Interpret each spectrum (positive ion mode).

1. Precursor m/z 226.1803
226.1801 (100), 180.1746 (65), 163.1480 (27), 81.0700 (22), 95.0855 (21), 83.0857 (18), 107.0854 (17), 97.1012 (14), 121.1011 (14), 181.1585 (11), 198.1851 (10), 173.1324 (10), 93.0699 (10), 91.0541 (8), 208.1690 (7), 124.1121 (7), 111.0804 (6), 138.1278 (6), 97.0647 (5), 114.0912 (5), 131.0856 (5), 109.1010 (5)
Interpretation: Level 3: related to the [M+H-H2O]+ ion of Brassylic acid, O=C(O)CCCCCCCCCCCC(=O)O, with +HN -O (-0.9840 Da). That gives C13H24NO2+. Suggests O replaced by NH (such as acid to amide). The link is tentative. tR 549 s.
Peaks: 81.0700: C6H9+ | 83.0857: C6H11+ | 91.0541: C7H7+ | 93.0699: C7H9+ | 95.0855: C7H11+ | 97.0647: C6H9O+ | 97.1012: C7H13+ | 107.0854: C8H11+ | 109.1010: C8H13+ | 111.0804: C7H11O+ | 114.0912: C6H12NO+ | 121.1011: C9H13+ | 124.1121: C8H14N+ | 131.0856: C10H11+ (C3H13NO2 lost) | 138.1278: C9H16N+ (C4H8O2 lost) | 163.1480: C12H19+ (CH5NO2 lost) | 173.1324: C13H17+ (2 H2O + NH3 lost) | 180.1746: C12H22N+ (CH2O2 lost) | 181.1585: C12H21O+ (CH3NO lost) | 208.1690: C13H22NO+ (H2O lost) | 226.1801: C13H24NO2+ precursor

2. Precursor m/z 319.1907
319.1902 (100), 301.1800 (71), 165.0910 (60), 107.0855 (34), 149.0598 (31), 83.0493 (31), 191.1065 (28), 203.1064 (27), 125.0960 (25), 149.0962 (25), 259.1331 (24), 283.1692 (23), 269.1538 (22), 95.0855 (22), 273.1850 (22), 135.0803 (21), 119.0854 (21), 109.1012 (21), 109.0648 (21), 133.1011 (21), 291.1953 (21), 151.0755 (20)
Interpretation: Composition C19H27O4+; not identified further. (p = 1.00). tR 527 s.
Peaks: 83.0493: C5H7O+ | 95.0855: C7H11+ | 107.0855: C8H11+ | 109.0648: C7H9O+ | 109.1012: C8H13+ | 119.0854: C9H11+ | 125.0960: C8H13O+ | 133.1011: C10H13+ | 135.0803: C9H11O+ | 149.0598: C9H9O2+ | 149.0962: C10H13O+ | 151.0755: C9H11O2+ | 165.0910: C10H13O2+ | 191.1065: C12H15O2+ | 203.1064: C13H15O2+ | 259.1331: C16H19O3+ (C3H8O lost) | 269.1538: C18H21O2+ (CH6O2 lost) | 273.1850: C18H25O2+ (CH2O2 lost) | 283.1692: C19H23O2+ (2 H2O lost) | 291.1953: C18H27O3+ (CO lost) | 301.1800: C19H25O3+ (H2O lost) | 319.1902: C19H27O4+ precursor

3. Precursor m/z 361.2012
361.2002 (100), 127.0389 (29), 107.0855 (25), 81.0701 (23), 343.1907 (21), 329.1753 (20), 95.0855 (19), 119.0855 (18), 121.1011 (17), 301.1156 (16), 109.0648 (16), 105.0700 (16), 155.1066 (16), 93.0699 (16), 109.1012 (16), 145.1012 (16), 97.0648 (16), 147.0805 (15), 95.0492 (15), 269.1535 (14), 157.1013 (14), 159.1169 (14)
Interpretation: Composition C21H29O5+; not identified further. (p = 1.00). tR 529 s.
Peaks: 81.0701: C6H9+ | 93.0699: C7H9+ | 95.0492: C6H7O+ | 95.0855: C7H11+ | 97.0648: C6H9O+ | 105.0700: C8H9+ | 107.0855: C8H11+ | 109.0648: C7H9O+ | 109.1012: C8H13+ | 119.0855: C9H11+ | 121.1011: C9H13+ | 127.0389: C6H7O3+ | 145.1012: C11H13+ | 147.0805: C10H11O+ | 155.1066: C9H15O2+ | 157.1013: C12H13+ | 159.1169: C12H15+ | 269.1535: C18H21O2+ (C3H8O3 lost) | 329.1753: C20H25O4+ (CH4O lost) | 343.1907: C21H27O4+ (H2O lost) | 361.2002: C21H29O5+ precursor

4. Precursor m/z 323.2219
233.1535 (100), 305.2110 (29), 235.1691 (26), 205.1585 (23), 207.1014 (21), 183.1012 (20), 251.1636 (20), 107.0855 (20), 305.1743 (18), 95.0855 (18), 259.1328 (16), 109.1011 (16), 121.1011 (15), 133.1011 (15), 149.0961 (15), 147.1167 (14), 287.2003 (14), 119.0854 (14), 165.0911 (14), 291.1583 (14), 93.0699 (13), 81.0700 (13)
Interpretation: Composition C19H31O4+; not identified further. (p = 0.99). tR 529 s.
Peaks: 81.0700: C6H9+ | 93.0699: C7H9+ | 95.0855: C7H11+ | 107.0855: C8H11+ | 109.1011: C8H13+ | 119.0854: C9H11+ | 121.1011: C9H13+ | 133.1011: C10H13+ | 147.1167: C11H15+ | 149.0961: C10H13O+ | 165.0911: C10H13O2+ | 183.1012: C10H15O3+ | 205.1585: C14H21O+ | 207.1014: C12H15O3+ | 233.1535: C15H21O2+ (C4H10O2 lost) | 235.1691: C15H23O2+ (C4H8O2 lost) | 251.1636: C15H23O3+ (C4H8O lost) | 287.2003: C19H27O2+ (2 H2O lost) | 305.2110: C19H29O3+ (H2O lost)

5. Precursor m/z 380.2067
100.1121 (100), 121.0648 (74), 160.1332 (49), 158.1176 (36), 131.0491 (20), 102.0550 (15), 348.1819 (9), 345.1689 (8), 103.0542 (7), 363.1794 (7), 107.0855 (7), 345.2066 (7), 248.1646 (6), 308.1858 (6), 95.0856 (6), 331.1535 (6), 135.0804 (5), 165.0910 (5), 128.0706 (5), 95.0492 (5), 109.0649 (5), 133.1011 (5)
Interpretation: Composition C20H30NO6+; not identified further. (p = 0.96). tR 542 s.
Peaks: 95.0492: C6H7O+ | 95.0856: C7H11+ | 100.1121: C6H14N+ | 102.0550: C4H8NO2+ | 103.0542: C8H7+ | 107.0855: C8H11+ | 109.0649: C7H9O+ | 121.0648: C8H9O+ | 128.0706: C6H10NO2+ | 131.0491: C9H7O+ | 133.1011: C10H13+ | 135.0804: C9H11O+ | 158.1176: C8H16NO2+ | 160.1332: C8H18NO2+ | 165.0910: C10H13O2+ | 248.1646: C15H22NO2+ | 308.1858: C17H26NO4+ (C3H4O2 lost) | 331.1535: C19H23O5+ (CH7NO lost) | 345.1689: C20H25O5+ (H2O + NH3 lost) | 363.1794: C20H27O6+ (NH3 lost)

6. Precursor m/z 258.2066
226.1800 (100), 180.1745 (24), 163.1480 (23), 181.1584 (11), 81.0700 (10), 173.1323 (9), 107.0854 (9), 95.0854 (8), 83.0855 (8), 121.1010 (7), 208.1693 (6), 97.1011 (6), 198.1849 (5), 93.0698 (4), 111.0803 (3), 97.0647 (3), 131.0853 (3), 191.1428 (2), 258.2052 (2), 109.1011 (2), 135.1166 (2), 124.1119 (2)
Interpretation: Likely formula C14H27NO3 ([M+H]+, ion C14H28NO3+). (p = 0.99). tR 547 s.
Structure candidates for C14H27NO3 [M+H]+, most likely first: 0.09 COC(=O)CCCCCCCCCCCC(N)=O (in silico) | 0.03 14-amino-14-oxotetradecanoic acid, NC(=O)CCCCCCCCCCCCC(=O)O (in silico) | 0.88 something else
Peaks: 81.0700: C6H9+ | 83.0855: C6H11+ | 95.0854: C7H11+ | 97.1011: C7H13+ | 107.0854: C8H11+ | 121.1010: C9H13+ | 163.1480: C12H19+ (C2H9NO3 lost) | 173.1323: C13H17+ (CH11NO3 lost) | 180.1745: C12H22N+ (C2H6O3 lost) | 181.1584: C12H21O+ (C2H7NO2 lost) | 198.1849: C12H24NO+ (C2H4O2 lost) | 208.1693: C13H22NO+ (CH6O2 lost) | 226.1800: C13H24NO2+ (CH4O lost) | 258.2052: C14H28NO3+ precursor

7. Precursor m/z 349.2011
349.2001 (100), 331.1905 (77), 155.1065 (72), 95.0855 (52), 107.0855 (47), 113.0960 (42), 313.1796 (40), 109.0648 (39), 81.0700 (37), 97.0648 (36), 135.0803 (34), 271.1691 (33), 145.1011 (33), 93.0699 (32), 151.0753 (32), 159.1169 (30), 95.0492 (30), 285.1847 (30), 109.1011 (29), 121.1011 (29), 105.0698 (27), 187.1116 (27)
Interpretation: Composition C20H29O5+; not identified further. (p = 1.00). tR 530 s.
Peaks: 81.0700: C6H9+ | 93.0699: C7H9+ | 95.0492: C6H7O+ | 95.0855: C7H11+ | 97.0648: C6H9O+ | 105.0698: C8H9+ | 107.0855: C8H11+ | 109.0648: C7H9O+ | 109.1011: C8H13+ | 113.0960: C7H13O+ | 121.1011: C9H13+ | 135.0803: C9H11O+ | 145.1011: C11H13+ | 151.0753: C9H11O2+ | 155.1065: C9H15O2+ | 159.1169: C12H15+ | 187.1116: C13H15O+ | 271.1691: C18H23O2+ (C2H6O3 lost) | 285.1847: C19H25O2+ (CH2O2 + H2O lost) | 313.1796: C20H25O3+ (2 H2O lost) | 331.1905: C20H27O4+ (H2O lost) | 349.2001: C20H29O5+ precursor

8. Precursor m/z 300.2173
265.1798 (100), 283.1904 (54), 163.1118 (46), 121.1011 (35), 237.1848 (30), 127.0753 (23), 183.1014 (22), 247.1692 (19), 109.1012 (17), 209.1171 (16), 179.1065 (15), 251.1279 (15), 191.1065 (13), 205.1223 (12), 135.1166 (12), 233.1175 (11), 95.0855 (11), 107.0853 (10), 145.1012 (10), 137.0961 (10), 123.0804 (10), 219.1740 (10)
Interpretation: Likely formula C16H26O4 ([M+NH4]+, ion C16H30NO4+). (p = 0.95). tR 527 s.
Peaks: 95.0855: C7H11+ | 107.0853: C8H11+ | 109.1012: C8H13+ | 121.1011: C9H13+ | 123.0804: C8H11O+ | 127.0753: C7H11O2+ | 135.1166: C10H15+ | 137.0961: C9H13O+ | 145.1012: C11H13+ | 163.1118: C11H15O+ | 183.1014: C10H15O3+ | 205.1223: C13H17O2+ (C3H13NO2 lost) | 219.1740: C15H23O+ (CH7NO3 lost) | 237.1848: C15H25O2+ (CH5NO2 lost) | 247.1692: C16H23O2+ (2 H2O + NH3 lost) | 265.1798: C16H25O3+ (H2O + NH3 lost) | 283.1904: C16H27O4+ (NH3 lost)

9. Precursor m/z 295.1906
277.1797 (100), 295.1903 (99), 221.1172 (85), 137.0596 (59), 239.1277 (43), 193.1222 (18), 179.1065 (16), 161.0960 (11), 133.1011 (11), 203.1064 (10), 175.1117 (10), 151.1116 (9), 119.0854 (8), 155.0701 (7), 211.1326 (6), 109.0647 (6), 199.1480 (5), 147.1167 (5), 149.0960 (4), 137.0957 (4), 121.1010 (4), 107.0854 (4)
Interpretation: Likely formula C17H26O4 ([M+H]+, ion C17H27O4+). (p = 0.98). tR 552 s.
Structure candidates for C17H26O4 [M+H]+, most likely first: 0.15 CC(C)(C)C1=CC(O)(CCC(=O)O)C=C(C(C)(C)C)C1=O | 0.85 something else
Peaks: 109.0647: C7H9O+ | 119.0854: C9H11+ | 133.1011: C10H13+ | 137.0596: C8H9O2+ | 147.1167: C11H15+ | 151.1116: C10H15O+ | 155.0701: C8H11O3+ | 161.0960: C11H13O+ | 175.1117: C12H15O+ | 179.1065: C11H15O2+ | 193.1222: C12H17O2+ | 199.1480: C15H19+ (C2H8O4 lost) | 211.1326: C12H19O3+ (C5H8O lost) | 221.1172: C13H17O3+ (C4H10O lost) | 239.1277: C13H19O4+ (C4H8 lost) | 277.1797: C17H25O3+ (H2O lost) | 295.1903: C17H27O4+ precursor

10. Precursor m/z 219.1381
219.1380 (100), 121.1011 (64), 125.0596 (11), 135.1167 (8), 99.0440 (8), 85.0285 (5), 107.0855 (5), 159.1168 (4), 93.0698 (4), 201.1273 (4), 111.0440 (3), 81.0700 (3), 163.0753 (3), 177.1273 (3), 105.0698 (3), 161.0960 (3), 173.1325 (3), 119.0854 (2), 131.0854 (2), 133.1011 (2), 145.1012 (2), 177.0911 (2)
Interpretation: Composition C14H19O2+; not identified further. May be an in-source fragment. (p = 1.00). tR 531 s.
Peaks: 81.0700: C6H9+ | 85.0285: C4H5O2+ | 93.0698: C7H9+ | 99.0440: C5H7O2+ | 105.0698: C8H9+ | 107.0855: C8H11+ | 111.0440: C6H7O2+ | 121.1011: C9H13+ (C5H6O2 lost) | 125.0596: C7H9O2+ (C7H10 lost) | 135.1167: C10H15+ (C4H4O2 lost) | 159.1168: C12H15+ (C2H4O2 lost) | 161.0960: C11H13O+ (C3H6O lost) | 163.0753: C10H11O2+ (C4H8 lost) | 177.1273: C12H17O+ (C2H2O lost) | 201.1273: C14H17O+ (H2O lost) | 219.1380: C14H19O2+ precursor

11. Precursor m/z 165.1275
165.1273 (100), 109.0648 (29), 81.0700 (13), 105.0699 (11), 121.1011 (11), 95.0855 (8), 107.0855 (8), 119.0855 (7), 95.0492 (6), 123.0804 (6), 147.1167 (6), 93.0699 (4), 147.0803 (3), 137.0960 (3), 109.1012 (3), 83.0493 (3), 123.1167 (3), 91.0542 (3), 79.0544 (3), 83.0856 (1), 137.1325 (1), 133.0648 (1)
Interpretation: Composition C11H17O+; not identified further. (p = 1.00). tR 531 s.
Peaks: 79.0544: C6H7+ (C5H10O lost) | 81.0700: C6H9+ (C5H8O lost) | 83.0493: C5H7O+ (C6H10 lost) | 83.0856: C6H11+ (C5H6O lost) | 91.0542: C7H7+ (C4H10O lost) | 93.0699: C7H9+ (C4H8O lost) | 95.0492: C6H7O+ (C5H10 lost) | 95.0855: C7H11+ (C4H6O lost) | 105.0699: C8H9+ (C3H8O lost) | 107.0855: C8H11+ (C3H6O lost) | 109.0648: C7H9O+ (C4H8 lost) | 109.1012: C8H13+ (C3H4O lost) | 119.0855: C9H11+ (C2H6O lost) | 121.1011: C9H13+ (C2H4O lost) | 123.0804: C8H11O+ (C3H6 lost) | 123.1167: C9H15+ (C2H2O lost) | 137.0960: C9H13O+ (C2H4 lost) | 137.1325: C10H17+ (CO lost) | 147.1167: C11H15+ (H2O lost) | 165.1273: C11H17O+ precursor

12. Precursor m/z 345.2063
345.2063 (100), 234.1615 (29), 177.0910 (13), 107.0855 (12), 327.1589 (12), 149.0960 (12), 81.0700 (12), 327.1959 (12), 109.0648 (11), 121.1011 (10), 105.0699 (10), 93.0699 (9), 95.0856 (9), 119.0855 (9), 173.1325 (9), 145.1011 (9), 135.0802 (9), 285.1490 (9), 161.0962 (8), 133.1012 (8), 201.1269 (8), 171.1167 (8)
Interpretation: Composition C21H29O4+; not identified further. (p = 1.00). tR 548 s.
Peaks: 81.0700: C6H9+ | 93.0699: C7H9+ | 95.0856: C7H11+ | 105.0699: C8H9+ | 107.0855: C8H11+ | 109.0648: C7H9O+ | 119.0855: C9H11+ | 121.1011: C9H13+ | 133.1012: C10H13+ | 135.0802: C9H11O+ | 145.1011: C11H13+ | 149.0960: C10H13O+ | 161.0962: C11H13O+ | 171.1167: C13H15+ | 173.1325: C13H17+ | 177.0910: C11H13O2+ | 201.1269: C14H17O+ | 234.1615: C15H22O2+• | 285.1490: C18H21O3+ (C3H8O lost) | 327.1959: C21H27O3+ (H2O lost) | 345.2063: C21H29O4+ precursor

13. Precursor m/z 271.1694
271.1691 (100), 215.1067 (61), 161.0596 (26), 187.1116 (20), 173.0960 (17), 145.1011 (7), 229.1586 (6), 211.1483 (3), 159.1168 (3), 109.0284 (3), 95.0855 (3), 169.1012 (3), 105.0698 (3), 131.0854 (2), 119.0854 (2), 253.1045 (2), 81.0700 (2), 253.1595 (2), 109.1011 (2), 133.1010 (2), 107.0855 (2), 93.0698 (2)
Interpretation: Composition C18H23O2+; not identified further. (p = 1.00). tR 532 s.
Peaks: 95.0855: C7H11+ | 105.0698: C8H9+ | 109.0284: C6H5O2+ | 145.1011: C11H13+ | 159.1168: C12H15+ | 161.0596: C10H9O2+ | 169.1012: C13H13+ | 173.0960: C12H13O+ (C6H10O lost) | 187.1116: C13H15O+ (C5H8O lost) | 211.1483: C16H19+ (C2H4O2 lost) | 215.1067: C14H15O2+ (C4H8 lost) | 229.1586: C16H21O+ (C2H2O lost) | 271.1691: C18H23O2+ precursor

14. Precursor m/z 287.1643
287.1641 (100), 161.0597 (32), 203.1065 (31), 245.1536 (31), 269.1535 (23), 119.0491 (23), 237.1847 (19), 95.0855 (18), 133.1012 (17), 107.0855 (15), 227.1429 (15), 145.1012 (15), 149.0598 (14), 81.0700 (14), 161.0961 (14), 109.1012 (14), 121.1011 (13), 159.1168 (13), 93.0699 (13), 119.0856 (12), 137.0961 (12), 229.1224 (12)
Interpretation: Composition C18H23O3+; not identified further. (p = 0.97). tR 551 s.
Peaks: 81.0700: C6H9+ | 93.0699: C7H9+ | 95.0855: C7H11+ | 107.0855: C8H11+ | 109.1012: C8H13+ | 119.0491: C8H7O+ | 119.0856: C9H11+ | 121.1011: C9H13+ | 133.1012: C10H13+ | 137.0961: C9H13O+ | 145.1012: C11H13+ | 149.0598: C9H9O2+ | 159.1168: C12H15+ | 161.0597: C10H9O2+ | 161.0961: C11H13O+ | 203.1065: C13H15O2+ (C5H8O lost) | 227.1429: C16H19O+ (C2H4O2 lost) | 229.1224: C15H17O2+ (C3H6O lost) | 245.1536: C16H21O2+ (C2H2O lost) | 269.1535: C18H21O2+ (H2O lost) | 287.1641: C18H23O3+ precursor

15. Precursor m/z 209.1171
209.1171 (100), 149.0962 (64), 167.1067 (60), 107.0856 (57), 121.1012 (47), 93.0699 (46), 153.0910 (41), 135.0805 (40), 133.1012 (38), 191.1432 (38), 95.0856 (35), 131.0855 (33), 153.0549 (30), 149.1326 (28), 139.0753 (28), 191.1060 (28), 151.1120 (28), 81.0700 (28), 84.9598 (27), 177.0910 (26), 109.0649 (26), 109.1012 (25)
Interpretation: Composition C12H17O3+; not identified further. (p = 1.00). tR 558 s.
Peaks: 81.0700: C6H9+ | 93.0699: C7H9+ | 95.0856: C7H11+ | 107.0856: C8H11+ | 109.0649: C7H9O+ | 109.1012: C8H13+ | 121.1012: C9H13+ (C3H4O3 lost) | 131.0855: C10H11+ (C2H6O3 lost) | 133.1012: C10H13+ (C2H4O3 lost) | 135.0805: C9H11O+ (C3H6O2 lost) | 139.0753: C8H11O2+ (C4H6O lost) | 149.0962: C10H13O+ (C2H4O2 lost) | 151.1120: C10H15O+ (C2H2O2 lost) | 153.0549: C8H9O3+ (C4H8 lost) | 153.0910: C9H13O2+ (C3H4O lost) | 167.1067: C10H15O2+ (C2H2O lost) | 177.0910: C11H13O2+ (CH4O lost) | 191.1060: C12H15O2+ (H2O lost) | 209.1171: C12H17O3+ precursor

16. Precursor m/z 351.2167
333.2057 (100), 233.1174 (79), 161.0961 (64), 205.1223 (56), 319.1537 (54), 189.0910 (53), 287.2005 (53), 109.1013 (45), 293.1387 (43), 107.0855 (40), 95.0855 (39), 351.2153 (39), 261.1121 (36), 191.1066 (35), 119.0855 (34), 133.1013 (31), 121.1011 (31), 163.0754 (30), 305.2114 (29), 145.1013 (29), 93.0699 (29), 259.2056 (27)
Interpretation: Composition C20H31O5+; not identified further. (p = 1.00). tR 542 s.
Peaks: 93.0699: C7H9+ | 95.0855: C7H11+ | 107.0855: C8H11+ | 109.1013: C8H13+ | 119.0855: C9H11+ | 121.1011: C9H13+ | 133.1013: C10H13+ | 145.1013: C11H13+ | 161.0961: C11H13O+ | 163.0754: C10H11O2+ | 189.0910: C12H13O2+ | 191.1066: C12H15O2+ | 205.1223: C13H17O2+ | 233.1174: C14H17O3+ | 259.2056: C18H27O+ (C2H4O4 lost) | 287.2005: C19H27O2+ (CH2O2 + H2O lost) | 293.1387: C16H21O5+ (C4H10 lost) | 305.2114: C19H29O3+ (CH2O2 lost) | 333.2057: C20H29O4+ (H2O lost) | 351.2153: C20H31O5+ precursor

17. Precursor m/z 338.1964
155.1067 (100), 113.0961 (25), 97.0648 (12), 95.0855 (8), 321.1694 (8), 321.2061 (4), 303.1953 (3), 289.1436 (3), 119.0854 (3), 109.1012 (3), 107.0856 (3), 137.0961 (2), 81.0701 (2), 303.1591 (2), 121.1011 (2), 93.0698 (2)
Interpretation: Composition C18H28NO5+; not identified further. (p = 0.97). tR 559 s.
Peaks: 95.0855: C7H11+ | 97.0648: C6H9O+ | 113.0961: C7H13O+ | 155.1067: C9H15O2+ | 321.1694: C18H25O5+ (NH3 lost)

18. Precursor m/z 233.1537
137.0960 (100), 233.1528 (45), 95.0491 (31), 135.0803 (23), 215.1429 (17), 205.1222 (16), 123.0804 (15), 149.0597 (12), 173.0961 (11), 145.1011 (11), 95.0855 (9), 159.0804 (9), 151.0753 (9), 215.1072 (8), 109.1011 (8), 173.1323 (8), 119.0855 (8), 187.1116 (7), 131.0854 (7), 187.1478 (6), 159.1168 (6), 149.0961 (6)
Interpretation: Composition C15H21O2+; not identified further. (p = 1.00). tR 527 s.
Peaks: 95.0491: C6H7O+ | 95.0855: C7H11+ | 109.1011: C8H13+ | 119.0855: C9H11+ | 123.0804: C8H11O+ | 131.0854: C10H11+ | 135.0803: C9H11O+ (C6H10O lost) | 137.0960: C9H13O+ (C6H8O lost) | 145.1011: C11H13+ (C4H8O2 lost) | 149.0597: C9H9O2+ (C6H12 lost) | 149.0961: C10H13O+ (C5H8O lost) | 151.0753: C9H11O2+ (C6H10 lost) | 159.0804: C11H11O+ (C4H10O lost) | 159.1168: C12H15+ (C3H6O2 lost) | 173.0961: C12H13O+ (C3H8O lost) | 173.1323: C13H17+ (C2H4O2 lost) | 187.1116: C13H15O+ (C2H6O lost) | 187.1478: C14H19+ (CH2O2 lost) | 205.1222: C13H17O2+ (C2H4 lost) | 215.1429: C15H19O+ (H2O lost) | 233.1528: C15H21O2+ precursor

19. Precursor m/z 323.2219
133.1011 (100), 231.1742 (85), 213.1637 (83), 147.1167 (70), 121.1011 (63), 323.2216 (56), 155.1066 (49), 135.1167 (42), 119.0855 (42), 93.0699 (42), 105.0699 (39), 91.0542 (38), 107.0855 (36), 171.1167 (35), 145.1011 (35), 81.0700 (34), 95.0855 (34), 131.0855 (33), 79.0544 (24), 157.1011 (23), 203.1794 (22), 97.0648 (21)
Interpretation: Composition C19H31O4+; not identified further. (p = 1.00). tR 551 s.
Peaks: 79.0544: C6H7+ | 81.0700: C6H9+ | 91.0542: C7H7+ | 93.0699: C7H9+ | 95.0855: C7H11+ | 97.0648: C6H9O+ | 105.0699: C8H9+ | 107.0855: C8H11+ | 119.0855: C9H11+ | 121.1011: C9H13+ | 131.0855: C10H11+ | 133.1011: C10H13+ | 135.1167: C10H15+ | 145.1011: C11H13+ | 147.1167: C11H15+ | 155.1066: C9H15O2+ | 157.1011: C12H13+ | 171.1167: C13H15+ | 203.1794: C15H23+ | 213.1637: C16H21+ | 231.1742: C16H23O+ (C3H8O3 lost) | 323.2216: C19H31O4+ precursor

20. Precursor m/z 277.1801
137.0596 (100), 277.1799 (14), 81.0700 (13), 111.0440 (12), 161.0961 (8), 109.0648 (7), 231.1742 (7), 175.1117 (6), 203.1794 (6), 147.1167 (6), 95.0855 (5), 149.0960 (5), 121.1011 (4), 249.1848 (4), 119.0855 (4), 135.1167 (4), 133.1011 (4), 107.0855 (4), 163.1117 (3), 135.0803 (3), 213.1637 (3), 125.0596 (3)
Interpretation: Composition C17H25O3+; not identified further. (p = 1.00). tR 534 s.
Peaks: 81.0700: C6H9+ | 95.0855: C7H11+ | 109.0648: C7H9O+ | 111.0440: C6H7O2+ | 119.0855: C9H11+ | 121.1011: C9H13+ | 135.1167: C10H15+ | 137.0596: C8H9O2+ | 147.1167: C11H15+ | 149.0960: C10H13O+ | 161.0961: C11H13O+ | 175.1117: C12H15O+ | 203.1794: C15H23+ (C2H2O3 lost) | 231.1742: C16H23O+ (CH2O2 lost) | 249.1848: C16H25O2+ (CO lost) | 277.1799: C17H25O3+ precursor

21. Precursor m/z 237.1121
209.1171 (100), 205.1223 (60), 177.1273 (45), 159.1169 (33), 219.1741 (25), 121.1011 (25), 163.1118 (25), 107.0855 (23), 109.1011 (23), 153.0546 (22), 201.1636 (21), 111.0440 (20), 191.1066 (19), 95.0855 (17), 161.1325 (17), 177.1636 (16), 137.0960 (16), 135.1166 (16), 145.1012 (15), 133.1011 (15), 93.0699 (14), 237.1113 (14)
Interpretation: Composition C13H17O4+; not identified further. (p = 0.99). tR 557 s.
Peaks: 93.0699: C7H9+ | 95.0855: C7H11+ | 107.0855: C8H11+ | 109.1011: C8H13+ | 111.0440: C6H7O2+ | 121.1011: C9H13+ | 133.1011: C10H13+ | 135.1166: C10H15+ | 137.0960: C9H13O+ | 145.1012: C11H13+ (C2H4O4 lost) | 153.0546: C8H9O3+ (C5H8O lost) | 159.1169: C12H15+ (CH2O4 lost) | 163.1118: C11H15O+ (C2H2O3 lost) | 191.1066: C12H15O2+ (CH2O2 lost) | 209.1171: C12H17O3+ (CO lost) | 237.1113: C13H17O4+ precursor

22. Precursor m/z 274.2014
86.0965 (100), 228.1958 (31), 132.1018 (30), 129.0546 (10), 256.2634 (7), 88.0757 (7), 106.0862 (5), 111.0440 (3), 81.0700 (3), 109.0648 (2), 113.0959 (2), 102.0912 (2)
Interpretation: Likely formula C14H27NO4 ([M+H]+, ion C14H28NO4+). (p = 0.84). tR 527 s.
Peaks: 86.0965: C5H12N+ | 88.0757: C4H10NO+ | 106.0862: C4H12NO2+ | 129.0546: C6H9O3+ | 132.1018: C6H14NO2+ | 228.1958: C13H26NO2+ (CH2O2 lost)

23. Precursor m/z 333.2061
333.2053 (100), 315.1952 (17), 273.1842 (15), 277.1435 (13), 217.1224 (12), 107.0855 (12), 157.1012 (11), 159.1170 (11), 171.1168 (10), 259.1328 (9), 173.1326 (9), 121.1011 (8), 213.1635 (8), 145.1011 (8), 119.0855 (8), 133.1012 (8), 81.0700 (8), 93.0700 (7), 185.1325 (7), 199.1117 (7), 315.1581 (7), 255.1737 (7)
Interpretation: Composition C20H29O4+; not identified further. (p = 1.00). tR 559 s.
Peaks: 81.0700: C6H9+ | 93.0700: C7H9+ | 107.0855: C8H11+ | 119.0855: C9H11+ | 121.1011: C9H13+ | 133.1012: C10H13+ | 145.1011: C11H13+ | 157.1012: C12H13+ | 159.1170: C12H15+ | 171.1168: C13H15+ | 173.1326: C13H17+ | 185.1325: C14H17+ | 199.1117: C14H15O+ | 213.1635: C16H21+ | 217.1224: C14H17O2+ | 255.1737: C18H23O+ (C2H6O3 lost) | 259.1328: C16H19O3+ (C4H10O lost) | 273.1842: C18H25O2+ (C2H4O2 lost) | 277.1435: C16H21O4+ (C4H8 lost) | 315.1952: C20H27O3+ (H2O lost) | 333.2053: C20H29O4+ precursor

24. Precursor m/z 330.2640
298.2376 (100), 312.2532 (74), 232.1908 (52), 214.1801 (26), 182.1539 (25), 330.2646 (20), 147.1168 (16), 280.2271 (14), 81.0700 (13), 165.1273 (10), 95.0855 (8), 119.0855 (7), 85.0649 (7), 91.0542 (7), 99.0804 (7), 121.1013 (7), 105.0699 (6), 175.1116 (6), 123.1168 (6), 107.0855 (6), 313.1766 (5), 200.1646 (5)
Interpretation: Likely formula C18H35NO4 ([M+H]+, ion C18H36NO4+). (p = 0.97). tR 558 s.
Peaks: 81.0700: C6H9+ | 85.0649: C5H9O+ | 91.0542: C7H7+ | 95.0855: C7H11+ | 99.0804: C6H11O+ | 105.0699: C8H9+ | 107.0855: C8H11+ | 119.0855: C9H11+ | 121.1013: C9H13+ | 123.1168: C9H15+ | 147.1168: C11H15+ | 165.1273: C11H17O+ | 175.1116: C12H15O+ | 182.1539: C11H20NO+ | 200.1646: C11H22NO2+ | 214.1801: C12H24NO2+ | 232.1908: C12H26NO3+ (C6H10O lost) | 280.2271: C17H30NO2+ (CH6O2 lost) | 298.2376: C17H32NO3+ (CH4O lost) | 312.2532: C18H34NO3+ (H2O lost) | 330.2646: C18H36NO4+ precursor

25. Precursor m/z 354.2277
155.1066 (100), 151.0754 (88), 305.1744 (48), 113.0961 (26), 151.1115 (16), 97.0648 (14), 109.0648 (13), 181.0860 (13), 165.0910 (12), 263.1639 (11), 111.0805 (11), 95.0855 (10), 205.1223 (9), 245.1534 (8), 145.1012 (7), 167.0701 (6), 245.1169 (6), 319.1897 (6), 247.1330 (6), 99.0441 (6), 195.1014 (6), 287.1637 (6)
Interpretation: Likely formula C19H28O5 ([M+NH4]+, ion C19H32NO5+). (p = 0.99). tR 543 s.
Peaks: 95.0855: C7H11+ | 97.0648: C6H9O+ | 99.0441: C5H7O2+ | 109.0648: C7H9O+ | 111.0805: C7H11O+ | 113.0961: C7H13O+ | 145.1012: C11H13+ | 151.0754: C9H11O2+ | 151.1115: C10H15O+ | 155.1066: C9H15O2+ | 165.0910: C10H13O2+ | 167.0701: C9H11O3+ | 181.0860: C10H13O3+ | 195.1014: C11H15O3+ | 205.1223: C13H17O2+ | 245.1534: C16H21O2+ | 263.1639: C16H23O3+ (C3H9NO2 lost) | 287.1637: C18H23O3+ (CH9NO2 lost) | 305.1744: C18H25O4+ (CH7NO lost) | 319.1897: C19H27O4+ (H2O + NH3 lost)

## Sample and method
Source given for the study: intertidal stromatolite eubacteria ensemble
Mass spectrometer: Q Exactive
Preparation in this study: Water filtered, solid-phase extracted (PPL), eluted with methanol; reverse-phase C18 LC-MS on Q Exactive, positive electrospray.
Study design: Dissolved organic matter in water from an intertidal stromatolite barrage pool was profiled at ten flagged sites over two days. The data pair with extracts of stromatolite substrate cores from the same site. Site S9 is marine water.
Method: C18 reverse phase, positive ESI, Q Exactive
Setting: marine water
Site: S9
Extract: methanol (100%)
Material: pool water (dissolved organic matter)
Study: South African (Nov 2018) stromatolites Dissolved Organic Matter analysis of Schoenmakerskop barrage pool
